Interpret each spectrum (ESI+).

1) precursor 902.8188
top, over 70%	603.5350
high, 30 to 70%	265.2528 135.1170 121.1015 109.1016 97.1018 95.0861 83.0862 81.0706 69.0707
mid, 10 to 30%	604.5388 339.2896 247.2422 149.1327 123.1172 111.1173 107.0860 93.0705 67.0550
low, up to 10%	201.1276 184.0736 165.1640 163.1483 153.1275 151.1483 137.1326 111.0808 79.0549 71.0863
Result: Fragments: 603.5350 C39H71O4+, 265.2528 C18H33O+, 95.0861 C7H11+, 81.0706 C6H9+. [M+NH4]+ of TG 54:3, C57H104O6 (rule-based lipid annotation). Sum composition; the individual chains are not resolved. Elutes at 2552 s.

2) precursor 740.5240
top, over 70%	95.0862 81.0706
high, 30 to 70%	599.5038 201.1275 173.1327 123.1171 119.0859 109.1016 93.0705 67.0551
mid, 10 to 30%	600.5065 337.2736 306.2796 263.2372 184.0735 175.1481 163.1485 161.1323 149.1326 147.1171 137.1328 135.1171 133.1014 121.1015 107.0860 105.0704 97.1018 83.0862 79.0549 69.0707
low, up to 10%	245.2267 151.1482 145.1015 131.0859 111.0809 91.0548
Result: Fragments: 599.5038 C39H67O4+, 95.0862 C7H11+, 81.0706 C6H9+, 67.0551 C5H7+. Level 4: C41H75NO8P+. Elutes at 2553 s.

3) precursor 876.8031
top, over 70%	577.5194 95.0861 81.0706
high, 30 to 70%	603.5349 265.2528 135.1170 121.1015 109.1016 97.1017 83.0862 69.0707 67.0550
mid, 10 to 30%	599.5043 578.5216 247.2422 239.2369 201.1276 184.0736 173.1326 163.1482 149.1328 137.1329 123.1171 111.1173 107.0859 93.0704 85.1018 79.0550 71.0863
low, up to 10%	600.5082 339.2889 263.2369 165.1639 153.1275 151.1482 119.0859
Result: Level 3: TG 52:2 | C55H102O6 | [M+NH4]+. Sum composition; the individual chains are not resolved. Elutes at 2563 s.

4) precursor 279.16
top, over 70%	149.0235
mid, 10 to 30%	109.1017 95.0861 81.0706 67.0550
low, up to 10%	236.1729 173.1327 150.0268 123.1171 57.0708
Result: Peaks explained: 149.0235 C8H5O3+, 123.1171 C9H15+, 109.1017 C8H13+, 95.0861 C7H11+, 81.0706 C6H9+, 67.0550 C5H7+. Tentative: Dibutyl phthalate (C16H22O4, [M+H]+), CCCCOC(=O)c1ccccc1C(=O)OCCCC, or a close isomer. Belongs to Benzenoids > Benzene and substituted derivatives. Elutes at 2564 s.

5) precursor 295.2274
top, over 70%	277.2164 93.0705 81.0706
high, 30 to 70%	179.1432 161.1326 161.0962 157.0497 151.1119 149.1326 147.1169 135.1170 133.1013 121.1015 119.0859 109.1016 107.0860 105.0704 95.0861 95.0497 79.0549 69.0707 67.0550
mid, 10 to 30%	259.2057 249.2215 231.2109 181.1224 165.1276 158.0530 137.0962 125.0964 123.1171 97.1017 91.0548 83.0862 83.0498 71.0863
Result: The precursor loses H2O (water) to 277.2164. [M+H]+ of FA 18:3;O, C18H30O3; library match, given at the level the spectrum supports. The places of the oxygens and of any double bond are not determined. Elutes at 2569 s.

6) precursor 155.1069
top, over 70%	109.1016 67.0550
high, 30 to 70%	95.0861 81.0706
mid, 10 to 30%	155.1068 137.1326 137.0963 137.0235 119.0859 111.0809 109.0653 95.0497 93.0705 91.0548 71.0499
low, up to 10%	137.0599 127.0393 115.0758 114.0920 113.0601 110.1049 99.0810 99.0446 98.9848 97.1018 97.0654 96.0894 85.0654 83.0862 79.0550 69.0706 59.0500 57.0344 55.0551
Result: Fragment formulas: 109.1016 C8H13+, 95.0861 C7H11+, 67.0550 C5H7+. Tentative: FA 9:2 (C9H14O2, [M+H]+). The chain is known only by its carbons and double bonds. (fatty acid). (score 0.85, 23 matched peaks). Elutes at 2572 s.

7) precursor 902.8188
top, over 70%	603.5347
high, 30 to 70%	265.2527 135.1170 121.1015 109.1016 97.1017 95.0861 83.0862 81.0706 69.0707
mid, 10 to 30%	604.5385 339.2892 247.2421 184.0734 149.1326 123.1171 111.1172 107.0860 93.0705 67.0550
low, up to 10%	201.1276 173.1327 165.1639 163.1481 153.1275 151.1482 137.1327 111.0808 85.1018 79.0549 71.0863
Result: Fragment formulas: 603.5347 C39H71O4+, 265.2527 C18H33O+, 95.0861 C7H11+, 81.0706 C6H9+. [M+NH4]+ of TG 54:3, C57H104O6 (rule-based lipid annotation). Only the total of carbons and double bonds is known. Elutes at 2573 s.

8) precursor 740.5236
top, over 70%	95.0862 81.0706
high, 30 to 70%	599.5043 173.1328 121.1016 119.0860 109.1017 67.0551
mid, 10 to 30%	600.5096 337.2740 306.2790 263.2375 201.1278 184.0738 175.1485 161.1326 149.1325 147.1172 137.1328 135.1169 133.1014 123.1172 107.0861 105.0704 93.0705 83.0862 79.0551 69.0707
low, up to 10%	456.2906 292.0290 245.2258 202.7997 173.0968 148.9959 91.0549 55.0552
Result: Assigned ions: 95.0862 C7H11+, 81.0706 C6H9+. The ion is best explained as C41H75NO8P+. Elutes at 2573 s.

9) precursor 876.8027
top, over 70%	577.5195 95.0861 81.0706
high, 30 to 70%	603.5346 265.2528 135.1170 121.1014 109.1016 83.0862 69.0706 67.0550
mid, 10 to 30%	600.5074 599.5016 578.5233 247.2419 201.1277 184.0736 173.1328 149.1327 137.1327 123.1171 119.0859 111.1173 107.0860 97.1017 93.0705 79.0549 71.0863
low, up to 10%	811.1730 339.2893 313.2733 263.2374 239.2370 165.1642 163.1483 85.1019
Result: Fragment formulas: 577.5195 C37H69O4+, 265.2528 C18H33O+, 109.1016 C8H13+, 95.0861 C7H11+, 83.0862 C6H11+, 81.0706 C6H9+. [M+NH4]+ of TG 52:2, C55H102O6 (rule-based lipid annotation). Sum composition; the individual chains are not resolved. Elutes at 2584 s.

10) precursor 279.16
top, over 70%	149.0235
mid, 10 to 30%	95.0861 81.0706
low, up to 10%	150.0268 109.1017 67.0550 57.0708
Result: Fragment formulas: 149.0235 C8H5O3+, 95.0861 C7H11+. C16H22O4, [M+H]+: Dibutyl phthalate or an isomer (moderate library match). CCCCOC(=O)c1ccccc1C(=O)OCCCC Ambiguous: Diisobutyl phthalate (CC(C)COC(=O)c1ccccc1C(=O)OCC(C)C) fits too. Class: Benzenoids > Benzene and substituted derivatives. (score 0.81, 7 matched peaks). Elutes at 2584 s.

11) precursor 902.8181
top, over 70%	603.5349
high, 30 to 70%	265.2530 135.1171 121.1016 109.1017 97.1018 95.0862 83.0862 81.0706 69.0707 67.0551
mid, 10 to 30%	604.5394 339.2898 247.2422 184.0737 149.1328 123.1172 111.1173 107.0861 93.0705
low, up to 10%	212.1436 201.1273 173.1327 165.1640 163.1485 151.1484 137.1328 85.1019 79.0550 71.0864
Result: Main product ions: 603.5349 C39H71O4+, 265.2530 C18H33O+, 95.0862 C7H11+, 81.0706 C6H9+. Level 3: TG 54:3 | C57H104O6 | [M+NH4]+. Only the total of carbons and double bonds is known. Elutes at 2594 s.

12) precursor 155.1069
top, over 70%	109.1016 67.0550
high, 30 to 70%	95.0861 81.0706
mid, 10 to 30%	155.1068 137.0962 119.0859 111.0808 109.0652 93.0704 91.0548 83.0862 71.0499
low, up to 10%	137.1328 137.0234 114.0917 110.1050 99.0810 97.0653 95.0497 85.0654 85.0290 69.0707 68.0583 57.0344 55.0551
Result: Neutral losses: CH2O2 (formic acid (or H2O + CO)) to 109.1016, C3H6O2 (methyl acetate or propionic acid) to 81.0706, C4H8O2 (C4H8O2) to 67.0550. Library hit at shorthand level: FA 9:2 | C9H14O2 | [M+H]+. (fatty acid). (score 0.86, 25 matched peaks). Elutes at 2594 s.

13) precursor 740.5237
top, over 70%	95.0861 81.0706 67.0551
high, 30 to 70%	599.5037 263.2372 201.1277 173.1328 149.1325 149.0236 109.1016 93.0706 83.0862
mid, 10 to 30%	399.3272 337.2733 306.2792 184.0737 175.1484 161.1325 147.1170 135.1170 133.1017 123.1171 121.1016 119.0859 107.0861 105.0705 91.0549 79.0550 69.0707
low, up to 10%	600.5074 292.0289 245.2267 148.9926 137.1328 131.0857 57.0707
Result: Peaks explained: 599.5037 C39H67O4+, 95.0861 C7H11+, 81.0706 C6H9+, 67.0551 C5H7+. Level 4: C41H75NO8P+. Elutes at 2594 s.

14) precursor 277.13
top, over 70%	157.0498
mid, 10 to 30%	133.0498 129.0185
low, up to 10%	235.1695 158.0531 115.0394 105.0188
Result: Triethyl citrate, C12H20O7, [M+H]+, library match (level 2). SMILES CCOC(=O)CC(O)(CC(=O)OCC)C(=O)OCC. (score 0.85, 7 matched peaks). Elutes at 2602 s.

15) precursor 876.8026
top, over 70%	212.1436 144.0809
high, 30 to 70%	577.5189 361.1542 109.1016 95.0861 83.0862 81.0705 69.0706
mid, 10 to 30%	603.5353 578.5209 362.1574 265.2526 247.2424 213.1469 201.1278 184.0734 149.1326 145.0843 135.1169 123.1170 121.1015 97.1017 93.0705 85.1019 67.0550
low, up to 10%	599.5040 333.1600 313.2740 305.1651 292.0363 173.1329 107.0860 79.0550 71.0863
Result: Fragments: 212.1436 C15H18N+, 144.0809 C10H10N+, 95.0861 C7H11+. Level 4: C55H106NO6+. Elutes at 2605 s.

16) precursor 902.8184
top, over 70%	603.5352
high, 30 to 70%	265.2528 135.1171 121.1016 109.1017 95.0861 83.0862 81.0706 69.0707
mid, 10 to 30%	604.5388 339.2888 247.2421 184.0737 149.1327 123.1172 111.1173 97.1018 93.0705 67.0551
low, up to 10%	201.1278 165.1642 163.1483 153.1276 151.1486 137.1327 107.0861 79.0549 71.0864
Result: Lipid: TG 54:3 (C57H104O6, [M+NH4]+). Only the total of carbons and double bonds is known. Elutes at 2614 s.

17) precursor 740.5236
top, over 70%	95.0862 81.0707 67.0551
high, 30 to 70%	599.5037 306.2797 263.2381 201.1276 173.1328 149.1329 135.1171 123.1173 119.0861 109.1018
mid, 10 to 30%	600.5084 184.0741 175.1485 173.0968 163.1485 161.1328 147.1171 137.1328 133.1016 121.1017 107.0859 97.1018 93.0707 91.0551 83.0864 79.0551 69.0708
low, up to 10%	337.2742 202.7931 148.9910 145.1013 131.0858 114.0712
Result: The ion is best explained as C41H75NO8P+. Elutes at 2617 s.

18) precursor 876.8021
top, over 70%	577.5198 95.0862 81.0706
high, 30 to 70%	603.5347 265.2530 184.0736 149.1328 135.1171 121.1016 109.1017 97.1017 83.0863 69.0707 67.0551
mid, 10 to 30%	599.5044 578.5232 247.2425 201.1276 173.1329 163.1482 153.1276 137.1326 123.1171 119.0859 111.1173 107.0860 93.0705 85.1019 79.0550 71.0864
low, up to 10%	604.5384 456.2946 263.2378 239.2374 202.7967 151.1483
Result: Fragment formulas: 577.5198 C37H69O4+, 95.0862 C7H11+, 81.0706 C6H9+. Level 3: TG 52:2 | C55H102O6 | [M+NH4]+. Sum composition; the individual chains are not resolved. Elutes at 2627 s.

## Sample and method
Organism: Aspergillus aculeatus
Instrument: Q Exactive
Study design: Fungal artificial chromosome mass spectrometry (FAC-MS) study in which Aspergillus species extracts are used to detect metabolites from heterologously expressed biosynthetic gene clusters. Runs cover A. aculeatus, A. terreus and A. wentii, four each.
Data set: FAC-MS A terreus
Tags: FAC-MS
